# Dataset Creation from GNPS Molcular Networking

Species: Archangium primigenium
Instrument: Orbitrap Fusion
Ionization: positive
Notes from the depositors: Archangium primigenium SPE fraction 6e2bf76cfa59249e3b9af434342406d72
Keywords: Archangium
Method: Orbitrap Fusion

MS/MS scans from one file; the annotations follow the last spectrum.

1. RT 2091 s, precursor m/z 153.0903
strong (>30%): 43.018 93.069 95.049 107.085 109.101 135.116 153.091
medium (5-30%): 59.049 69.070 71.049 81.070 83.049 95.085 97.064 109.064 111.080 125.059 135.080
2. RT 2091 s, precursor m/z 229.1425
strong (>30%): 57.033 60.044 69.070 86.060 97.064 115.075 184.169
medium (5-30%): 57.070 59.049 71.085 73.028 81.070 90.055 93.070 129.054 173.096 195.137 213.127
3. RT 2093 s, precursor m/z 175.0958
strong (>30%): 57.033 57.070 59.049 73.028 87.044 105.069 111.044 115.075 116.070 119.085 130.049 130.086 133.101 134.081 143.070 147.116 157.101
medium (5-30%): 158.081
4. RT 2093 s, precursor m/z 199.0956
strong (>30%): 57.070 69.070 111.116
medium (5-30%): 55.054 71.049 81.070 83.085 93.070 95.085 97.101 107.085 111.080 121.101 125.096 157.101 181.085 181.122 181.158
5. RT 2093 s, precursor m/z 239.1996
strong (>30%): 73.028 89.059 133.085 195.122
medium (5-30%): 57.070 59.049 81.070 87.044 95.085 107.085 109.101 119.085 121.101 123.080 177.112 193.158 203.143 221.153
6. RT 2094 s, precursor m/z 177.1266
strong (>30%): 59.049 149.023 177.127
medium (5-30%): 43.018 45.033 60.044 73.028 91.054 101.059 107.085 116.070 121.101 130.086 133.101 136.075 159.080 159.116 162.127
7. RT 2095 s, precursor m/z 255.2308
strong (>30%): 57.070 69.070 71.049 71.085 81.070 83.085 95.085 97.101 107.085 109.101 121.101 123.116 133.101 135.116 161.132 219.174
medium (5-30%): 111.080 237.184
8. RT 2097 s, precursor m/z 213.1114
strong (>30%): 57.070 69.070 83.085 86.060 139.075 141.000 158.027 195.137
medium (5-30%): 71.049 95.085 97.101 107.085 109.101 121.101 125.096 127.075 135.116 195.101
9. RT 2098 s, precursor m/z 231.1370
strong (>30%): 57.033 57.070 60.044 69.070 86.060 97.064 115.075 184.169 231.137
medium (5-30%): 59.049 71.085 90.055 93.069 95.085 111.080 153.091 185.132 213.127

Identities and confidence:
1 (153.0903): Ion formula C9H13O2+; adduct and structure open.
Assigned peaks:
153.091 C9H13O2+ precursor
135.080 C9H11O+ loss of H2O
125.059 C7H9O2+ loss of C2H4
111.080 C7H11O+ loss of C2H2O
109.101 C8H13+ loss of CO2
109.064 C7H9O+ loss of C2H4O
107.085 C8H11+ loss of CH2O2
97.064 C6H9O+ loss of C3H4O
95.085 C7H11+ loss of C2H2O2
95.049 C6H7O+ loss of C3H6O
93.069 C7H9+ loss of C2H4O2
83.049 C5H7O+ loss of C4H6O
81.070 C6H9+ loss of C3H4O2
71.049 C4H7O+ loss of C5H6O
69.070 C5H9+ loss of C4H4O2
59.049 C3H7O+ loss of C6H6O
43.018 C2H3O+ loss of C7H10O
2 (229.1425): Ion formula C12H21O4+; adduct and structure open.
Assigned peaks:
129.054 C6H9O3+ loss of C6H12O
115.075 C6H11O2+ loss of C6H10O2
97.064 C6H9O+ loss of C6H12O3
93.070 C7H9+ loss of C5H12O4
81.070 C6H9+ loss of C6H12O4
73.028 C3H5O2+ loss of C9H16O2
71.085 C5H11+ loss of C7H10O4
69.070 C5H9+ loss of C7H12O4
59.049 C3H7O+ loss of C9H14O3
57.070 C4H9+ loss of C8H12O4
57.033 C3H5O+ loss of C9H16O3
3 (175.0958): C8H15O4+; most likely C8H14O4 as [M+H]+. No structure assigned.
Assigned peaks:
143.070 C7H11O3+ loss of CH4O
115.075 C6H11O2+ loss of C2H4O2
111.044 C6H7O2+ loss of C2H8O2
87.044 C4H7O2+ loss of C4H8O2
73.028 C3H5O2+ loss of C5H10O2
59.049 C3H7O+ loss of C5H8O3
57.070 C4H9+ loss of C4H6O4
57.033 C3H5O+ loss of C5H10O3
4 (199.0956): C10H15O4+; most likely C10H14O4 as [M+H]+. No structure assigned.
Assigned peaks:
181.085 C10H13O3+ loss of H2O
125.096 C8H13O+ loss of C2H2O3
121.101 C9H13+ loss of CH2O4
111.116 C8H15+ loss of C2O4
111.080 C7H11O+ loss of C3H4O3
107.085 C8H11+ loss of C2H4O4
97.101 C7H13+ loss of C3H2O4
95.085 C7H11+ loss of C3H4O4
93.070 C7H9+ loss of C3H6O4
83.085 C6H11+ loss of C4H4O4
81.070 C6H9+ loss of C4H6O4
71.049 C4H7O+ loss of C6H8O3
69.070 C5H9+ loss of C5H6O4
57.070 C4H9+ loss of C6H6O4
55.054 C4H7+ loss of C6H8O4
5 (239.1996): C15H27O2+; most likely C15H26O2 as [M+H]+. No structure assigned.
Assigned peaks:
193.158 C13H21O+ loss of C2H6O
123.080 C8H11O+ loss of C7H16O
121.101 C9H13+ loss of C6H14O2
119.085 C9H11+ loss of C6H16O2
109.101 C8H13+ loss of C7H14O2
107.085 C8H11+ loss of C7H16O2
95.085 C7H11+ loss of C8H16O2
87.044 C4H7O2+ loss of C11H20
81.070 C6H9+ loss of C9H18O2
73.028 C3H5O2+ loss of C12H22
59.049 C3H7O+ loss of C12H20O
57.070 C4H9+ loss of C11H18O2
6 (177.1266): Ion formula C12H17O+; adduct and structure open.
Assigned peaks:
177.127 C12H17O+ precursor
159.116 C12H15+ loss of H2O
133.101 C10H13+ loss of C2H4O
121.101 C9H13+ loss of C3H4O
107.085 C8H11+ loss of C4H6O
91.054 C7H7+ loss of C5H10O
59.049 C3H7O+ loss of C9H10
45.033 C2H5O+ loss of C10H12
43.018 C2H3O+ loss of C10H14
7 (255.2308): C16H31O2+; most likely C16H30O2 as [M+H]+. No structure assigned.
Assigned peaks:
135.116 C10H15+ loss of C6H16O2
133.101 C10H13+ loss of C6H18O2
123.116 C9H15+ loss of C7H16O2
121.101 C9H13+ loss of C7H18O2
111.080 C7H11O+ loss of C9H20O
109.101 C8H13+ loss of C8H18O2
107.085 C8H11+ loss of C8H20O2
97.101 C7H13+ loss of C9H18O2
95.085 C7H11+ loss of C9H20O2
83.085 C6H11+ loss of C10H20O2
81.070 C6H9+ loss of C10H22O2
71.085 C5H11+ loss of C11H20O2
71.049 C4H7O+ loss of C12H24O
69.070 C5H9+ loss of C11H22O2
57.070 C4H9+ loss of C12H22O2
8 (213.1114): C11H17O4+; most likely C11H16O4 as [M+H]+. No structure assigned.
Assigned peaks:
195.101 C11H15O3+ loss of H2O
139.075 C8H11O2+ loss of C3H6O2
135.116 C10H15+ loss of CH2O4
127.075 C7H11O2+ loss of C4H6O2
125.096 C8H13O+ loss of C3H4O3
121.101 C9H13+ loss of C2H4O4
109.101 C8H13+ loss of C3H4O4
107.085 C8H11+ loss of C3H6O4
97.101 C7H13+ loss of C4H4O4
95.085 C7H11+ loss of C4H6O4
83.085 C6H11+ loss of C5H6O4
71.049 C4H7O+ loss of C7H10O3
69.070 C5H9+ loss of C6H8O4
57.070 C4H9+ loss of C7H8O4
9 (231.1370): Ion formula C15H19O2+; adduct and structure open.
Assigned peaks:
231.137 C15H19O2+ precursor
213.127 C15H17O+ loss of H2O
185.132 C14H17+ loss of CH2O2
153.091 C9H13O2+ loss of C6H6
115.075 C6H11O2+ loss of C9H8
111.080 C7H11O+ loss of C8H8O
97.064 C6H9O+ loss of C9H10O
95.085 C7H11+ loss of C8H8O2
93.069 C7H9+ loss of C8H10O2
71.085 C5H11+ loss of C10H8O2
69.070 C5H9+ loss of C10H10O2
59.049 C3H7O+ loss of C12H12O
57.070 C4H9+ loss of C11H10O2
57.033 C3H5O+ loss of C12H14O
